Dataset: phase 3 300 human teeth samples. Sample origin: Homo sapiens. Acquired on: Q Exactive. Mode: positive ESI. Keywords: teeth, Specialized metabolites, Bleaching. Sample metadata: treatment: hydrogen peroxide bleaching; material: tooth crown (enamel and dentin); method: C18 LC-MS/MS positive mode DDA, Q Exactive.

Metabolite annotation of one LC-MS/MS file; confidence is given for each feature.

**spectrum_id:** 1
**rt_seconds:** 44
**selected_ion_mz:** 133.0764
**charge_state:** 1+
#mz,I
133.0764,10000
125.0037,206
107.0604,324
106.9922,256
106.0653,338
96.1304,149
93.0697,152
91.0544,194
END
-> Composition C8H9N2+; not identified further. (p = 0.99).
Chance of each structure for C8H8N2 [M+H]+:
- 5-Methylbenzimidazole, Cc1ccc2nc[nH]c2c1 (12%)
- none of these (88%)
Annotated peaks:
- m/z 91.0544 C7H7+ (CH2N2 lost)
- m/z 93.0697 C7H9+ (CN2 lost)
- m/z 106.0653 C7H8N+ (HCN lost)
- m/z 107.0604 C6H7N2+ (C2H2 lost)
- m/z 133.0764 C8H9N2+ precursor

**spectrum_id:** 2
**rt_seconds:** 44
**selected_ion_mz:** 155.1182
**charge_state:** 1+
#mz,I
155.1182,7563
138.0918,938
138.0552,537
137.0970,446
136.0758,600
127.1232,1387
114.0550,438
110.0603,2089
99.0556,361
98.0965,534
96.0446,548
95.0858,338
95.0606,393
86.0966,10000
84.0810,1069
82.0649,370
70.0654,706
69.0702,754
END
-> Composition C8H15N2O+; not identified further. (p = 1.00).
Annotated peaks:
- m/z 69.0702 C5H9+ (C3H6N2O lost)
- m/z 70.0654 C4H8N+ (C4H7NO lost)
- m/z 84.0810 C5H10N+ (C3H5NO lost)
- m/z 86.0966 C5H12N+ (C3H3NO lost)
- m/z 96.0446 C5H6NO+ (C3H9N lost)
- m/z 98.0965 C6H12N+ (C2H3NO lost)
- m/z 110.0603 C6H8NO+ (C2H7N lost)
- m/z 127.1232 C7H15N2+ (CO lost)
- m/z 138.0918 C8H12NO+ (NH3 lost)
- m/z 155.1182 C8H15N2O+ precursor

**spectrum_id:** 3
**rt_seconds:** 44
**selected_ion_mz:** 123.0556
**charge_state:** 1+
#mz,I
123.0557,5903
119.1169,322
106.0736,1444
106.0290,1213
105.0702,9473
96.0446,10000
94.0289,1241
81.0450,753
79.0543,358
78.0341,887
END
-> Ion C6H7N2O+, likely [M+H]+ of C6H6N2O; structure open. (p = 0.99).
Chance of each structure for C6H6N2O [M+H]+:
- Picolinamide, NC(=O)c1ccccn1 (19%)
- none of these (81%)
Annotated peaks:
- m/z 78.0341 C5H4N+ (CH3NO lost)
- m/z 81.0450 C4H5N2+ (C2H2O lost)
- m/z 94.0289 C5H4NO+ (CH3N lost)
- m/z 96.0446 C5H6NO+ (HCN lost)
- m/z 106.0290 C6H4NO+ (NH3 lost)
- m/z 123.0557 C6H7N2O+ precursor
